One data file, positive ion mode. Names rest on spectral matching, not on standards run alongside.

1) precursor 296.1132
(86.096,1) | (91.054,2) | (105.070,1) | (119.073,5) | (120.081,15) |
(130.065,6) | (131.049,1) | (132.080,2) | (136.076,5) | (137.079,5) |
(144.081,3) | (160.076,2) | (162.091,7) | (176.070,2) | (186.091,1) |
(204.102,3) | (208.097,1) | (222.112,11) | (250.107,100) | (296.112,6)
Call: C14H18NO6+; most likely C14H17NO6 as [M+H]+. No structure assigned. RT 1.3 min.
Fragment ions: 120.081: C8H10N+; 130.065: C9H8N+; 136.076: C8H10NO+; 162.091: C10H12NO+; 222.112: C12H16NO3+ (loss of C2H2O3); 250.107: C13H16NO4+ (loss of CH2O2); 296.112: C14H18NO6+ precursor
Structure candidates for C14H17NO6 [M+H]+, most likely first: 2-[[(1R)-1-carboxy-2-phenylethyl]amino]pentanedioic acid, O=C(O)CCC(NC(Cc1ccccc1)C(=O)O)C(=O)O (0.11); not listed (0.89)

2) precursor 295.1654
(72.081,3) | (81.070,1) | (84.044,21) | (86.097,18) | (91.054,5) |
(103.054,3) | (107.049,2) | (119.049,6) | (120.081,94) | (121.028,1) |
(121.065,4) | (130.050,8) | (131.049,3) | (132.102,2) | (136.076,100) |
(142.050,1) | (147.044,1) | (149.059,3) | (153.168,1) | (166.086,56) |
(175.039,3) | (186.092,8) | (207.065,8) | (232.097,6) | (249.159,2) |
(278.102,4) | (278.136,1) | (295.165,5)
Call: C15H22N2O4, [M+H]+: H-Tyr-Leu-OH or an isomer (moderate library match). CC(C)CC(NC(=O)C(N)Cc1ccc(O)cc1)C(=O)O. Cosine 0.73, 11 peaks. RT 1.4 min.
Fragment ions: 72.081: C4H10N+; 84.044: C4H6NO+; 86.097: C5H12N+; 91.054: C7H7+; 119.049: C8H7O+; 120.081: C8H10N+; 121.065: C8H9O+; 132.102: C6H14NO2+; 136.076: C8H10NO+; 166.086: C9H12NO2+; 249.159: C14H21N2O2+ (loss of CH2O2); 295.165: C15H23N2O4+ precursor

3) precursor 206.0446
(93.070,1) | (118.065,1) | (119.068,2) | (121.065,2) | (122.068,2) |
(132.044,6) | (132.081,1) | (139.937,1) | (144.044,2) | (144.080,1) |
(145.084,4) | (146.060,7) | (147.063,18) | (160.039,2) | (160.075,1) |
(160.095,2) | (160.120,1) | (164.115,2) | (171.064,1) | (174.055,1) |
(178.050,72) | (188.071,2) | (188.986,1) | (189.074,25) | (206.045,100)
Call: C10H8NO4+; most likely C10H7NO4 as [M+H]+. No structure assigned. RT 1.4 min.
Fragment ions: 132.044: C8H6NO+ (loss of C2H2O3); 178.050: C9H8NO3+ (loss of CO); 206.045: C10H8NO4+ precursor
Structure candidates for C10H7NO4 [M+H]+, most likely first: xanthurenic acid, O=C(O)c1cc(O)c2cccc(O)c2n1 (0.38); 6-hydroxykynurenic acid, O=C(O)c1cc(=O)c2cc(O)ccc2[nH]1 (0.06); (8-hydroxy-4-oxo-1H-quinolin-2-yl) formate, O=COc1cc(=O)c2cccc(O)c2[nH]1 (0.03); not listed (0.53)

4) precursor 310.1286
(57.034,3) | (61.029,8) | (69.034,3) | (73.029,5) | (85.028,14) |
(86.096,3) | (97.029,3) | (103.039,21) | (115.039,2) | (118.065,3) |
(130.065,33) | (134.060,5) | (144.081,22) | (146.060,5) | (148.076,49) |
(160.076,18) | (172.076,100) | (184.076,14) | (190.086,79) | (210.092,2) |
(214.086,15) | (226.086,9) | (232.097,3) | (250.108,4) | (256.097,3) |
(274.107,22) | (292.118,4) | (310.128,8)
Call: C15H20NO6+; most likely C15H19NO6 as [M+H]+. No structure assigned. RT 1.5 min.
Fragment ions: 61.029: C2H5O2+; 73.029: C3H5O2+; 85.028: C4H5O2+; 103.039: C4H7O3+; 130.065: C9H8N+; 134.060: C8H8NO+; 144.081: C10H10N+; 146.060: C9H8NO+; 148.076: C9H10NO+; 160.076: C10H10NO+; 172.076: C11H10NO+; 184.076: C12H10NO+; 190.086: C11H12NO2+; 214.086: C13H12NO2+ (loss of C2H8O4); 226.086: C14H12NO2+ (loss of CH8O4); 274.107: C15H16NO4+ (loss of 2 H2O); 292.118: C15H18NO5+ (loss of H2O); 310.128: C15H20NO6+ precursor

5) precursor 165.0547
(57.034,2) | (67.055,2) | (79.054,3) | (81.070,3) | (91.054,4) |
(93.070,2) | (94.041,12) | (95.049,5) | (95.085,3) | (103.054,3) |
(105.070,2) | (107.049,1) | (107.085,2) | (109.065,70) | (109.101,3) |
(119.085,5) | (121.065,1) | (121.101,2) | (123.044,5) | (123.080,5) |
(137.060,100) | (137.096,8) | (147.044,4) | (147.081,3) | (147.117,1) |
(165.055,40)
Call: Ion formula C9H9O3+; adduct and structure open. RT 1.5 min.
Fragment ions: 91.054: C7H7+ (loss of C2H2O3); 94.041: C6H6O+•; 95.049: C6H7O+ (loss of C3H2O2); 109.065: C7H9O+ (loss of C2O2); 123.044: C7H7O2+ (loss of C2H2O); 137.060: C8H9O2+ (loss of CO); 165.055: C9H9O3+ precursor

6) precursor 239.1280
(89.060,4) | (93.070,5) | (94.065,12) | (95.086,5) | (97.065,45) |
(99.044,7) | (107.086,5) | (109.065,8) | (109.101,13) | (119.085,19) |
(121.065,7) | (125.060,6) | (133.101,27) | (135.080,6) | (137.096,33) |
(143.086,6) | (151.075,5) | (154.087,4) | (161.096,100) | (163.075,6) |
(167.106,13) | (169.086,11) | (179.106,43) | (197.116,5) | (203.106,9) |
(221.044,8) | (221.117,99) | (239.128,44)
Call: C13H19O4+; most likely C13H18O4 as [M+H]+. No structure assigned. RT 1.6 min.
Fragment ions: 89.060: C4H9O2+; 93.070: C7H9+; 95.086: C7H11+; 97.065: C6H9O+; 99.044: C5H7O2+; 107.086: C8H11+; 109.065: C7H9O+; 109.101: C8H13+; 119.085: C9H11+; 121.065: C8H9O+; 125.060: C7H9O2+; 133.101: C10H13+; 135.080: C9H11O+; 137.096: C9H13O+; 143.086: C11H11+ (loss of C2H8O4); 151.075: C9H11O2+ (loss of C4H8O2); 161.096: C11H13O+ (loss of C2H6O3); 163.075: C10H11O2+ (loss of C3H8O2); 167.106: C10H15O2+ (loss of C3H4O2); 169.086: C9H13O3+ (loss of C4H6O); 179.106: C11H15O2+ (loss of C2H4O2); 197.116: C11H17O3+ (loss of C2H2O); 203.106: C13H15O2+ (loss of 2 H2O); 221.117: C13H17O3+ (loss of H2O); 239.128: C13H19O4+ precursor

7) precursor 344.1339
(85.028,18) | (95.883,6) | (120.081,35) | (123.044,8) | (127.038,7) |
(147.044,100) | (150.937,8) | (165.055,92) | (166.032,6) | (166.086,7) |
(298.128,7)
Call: Ion formula C15H22NO8+; adduct and structure open. RT 1.7 min.
Fragment ions: 85.028: C4H5O2+; 123.044: C7H7O2+; 127.038: C6H7O3+; 147.044: C9H7O2+; 165.055: C9H9O3+; 166.086: C9H12NO2+; 298.128: C14H20NO6+ (loss of CH2O2)

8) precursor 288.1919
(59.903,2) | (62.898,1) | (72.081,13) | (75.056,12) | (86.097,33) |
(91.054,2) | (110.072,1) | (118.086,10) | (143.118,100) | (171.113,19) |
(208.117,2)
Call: C13H26N3O4+; most likely C13H25N3O4 as [M+H]+. No structure assigned. RT 1.7 min.
Fragment ions: 72.081: C4H10N+; 75.056: C2H7N2O+; 86.097: C5H12N+; 118.086: C5H12NO2+; 143.118: C7H15N2O+; 171.113: C8H15N2O2+
Structure candidates for C13H25N3O4 [M+H]+, most likely first: Gly-Ile-Val, CCC(C)C(NC(=O)CN)C(=O)NC(C(=O)O)C(C)C (0.23); Gly-Leu-Val, CC(C)CC(NC(=O)CN)C(=O)NC(C(=O)O)C(C)C (0.07); not listed (0.70)

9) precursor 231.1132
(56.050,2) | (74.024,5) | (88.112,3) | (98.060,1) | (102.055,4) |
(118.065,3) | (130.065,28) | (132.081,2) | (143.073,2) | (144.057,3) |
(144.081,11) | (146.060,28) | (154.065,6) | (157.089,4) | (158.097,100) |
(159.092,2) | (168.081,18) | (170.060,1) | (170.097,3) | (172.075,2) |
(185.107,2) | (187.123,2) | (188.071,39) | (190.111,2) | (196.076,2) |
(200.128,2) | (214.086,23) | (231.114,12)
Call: [M+H]+, C13H14N2O2, C1(C)NC(C(=O)O)Cc2c1[nH]c1ccccc21, Tetrahydroharman-3-carboxylic acid [level 2]. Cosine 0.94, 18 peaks. RT 1.8 min.
Fragment ions: 56.050: C3H6N+; 74.024: C2H4NO2+; 102.055: C4H8NO2+; 118.065: C8H8N+; 130.065: C9H8N+ indolylmethyl (quinolinium); 132.081: C9H10N+ (loss of C4H5NO2); 144.081: C10H10N+ (loss of C3H5NO2); 146.060: C9H8NO+ (loss of C4H7NO); 154.065: C11H8N+ (loss of C2H7NO2); 158.097: C11H12N+ (loss of C2H3NO2); 159.092: C10H11N2+ tryptophan immonium; 168.081: C12H10N+ (loss of CH5NO2); 170.060: C11H8NO+ (loss of C2H7NO); 170.097: C12H12N+ (loss of CH3NO2); 172.075: C11H10NO+ (loss of C2H5NO); 185.107: C12H13N2+ (loss of CH2O2); 187.123: C12H15N2+ (loss of CO2); 188.071: C11H10NO2+ (loss of C2H5N); 196.076: C13H10NO+ (loss of H2O + NH3); 214.086: C13H12NO2+ (loss of NH3); 231.114: C13H15N2O2+ precursor

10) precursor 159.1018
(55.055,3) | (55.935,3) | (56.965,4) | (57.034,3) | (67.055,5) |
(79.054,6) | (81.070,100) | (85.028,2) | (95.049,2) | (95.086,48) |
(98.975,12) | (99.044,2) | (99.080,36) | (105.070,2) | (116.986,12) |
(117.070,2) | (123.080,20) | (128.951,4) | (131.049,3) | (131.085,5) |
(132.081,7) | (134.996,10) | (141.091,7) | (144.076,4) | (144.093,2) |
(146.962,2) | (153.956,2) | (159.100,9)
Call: C8H15O3+; most likely C8H14O3 as [M+H]+. No structure assigned. RT 1.8 min.
Fragment ions: 67.055: C5H7+ (loss of C3H8O3); 79.054: C6H7+ (loss of C2H8O3); 81.070: C6H9+ (loss of C2H6O3); 95.086: C7H11+ (loss of CH2O2 + H2O); 99.080: C6H11O+ (loss of C2H4O2); 123.080: C8H11O+ (loss of 2 H2O); 141.091: C8H13O2+ (loss of H2O); 159.100: C8H15O3+ precursor

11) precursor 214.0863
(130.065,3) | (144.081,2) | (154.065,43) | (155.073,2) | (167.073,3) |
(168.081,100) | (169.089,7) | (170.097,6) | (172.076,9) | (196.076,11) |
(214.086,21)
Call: Ion formula C13H12NO2+; adduct and structure open. RT 1.8 min.
Fragment ions: 154.065: C11H8N+ (loss of C2H4O2); 168.081: C12H10N+ (loss of CH2O2); 170.097: C12H12N+ (loss of CO2); 172.076: C11H10NO+ (loss of C2H2O); 196.076: C13H10NO+ (loss of H2O); 214.086: C13H12NO2+ precursor

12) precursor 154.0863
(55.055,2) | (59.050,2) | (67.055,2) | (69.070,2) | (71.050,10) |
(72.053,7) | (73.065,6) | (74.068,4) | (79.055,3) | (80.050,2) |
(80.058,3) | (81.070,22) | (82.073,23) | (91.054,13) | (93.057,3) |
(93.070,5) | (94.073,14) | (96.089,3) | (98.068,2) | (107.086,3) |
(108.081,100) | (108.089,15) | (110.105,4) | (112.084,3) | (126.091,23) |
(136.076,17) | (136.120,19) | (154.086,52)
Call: Ion formula C8H12NO2+; adduct and structure open. RT 2.0 min.
Fragment ions: 71.050: C4H7O+ (loss of C4H5NO); 73.065: C4H9O+ (loss of C4H3NO); 81.070: C6H9+ (loss of C2H3NO2); 91.054: C7H7+ (loss of CH5NO2); 93.070: C7H9+ (loss of CH3NO2); 108.081: C7H10N+ (loss of CH2O2); 126.091: C7H12NO+ (loss of CO); 136.076: C8H10NO+ (loss of H2O); 154.086: C8H12NO2+ precursor

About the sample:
Source given for the study: environmental samples
Instrument: Q Exactive
Study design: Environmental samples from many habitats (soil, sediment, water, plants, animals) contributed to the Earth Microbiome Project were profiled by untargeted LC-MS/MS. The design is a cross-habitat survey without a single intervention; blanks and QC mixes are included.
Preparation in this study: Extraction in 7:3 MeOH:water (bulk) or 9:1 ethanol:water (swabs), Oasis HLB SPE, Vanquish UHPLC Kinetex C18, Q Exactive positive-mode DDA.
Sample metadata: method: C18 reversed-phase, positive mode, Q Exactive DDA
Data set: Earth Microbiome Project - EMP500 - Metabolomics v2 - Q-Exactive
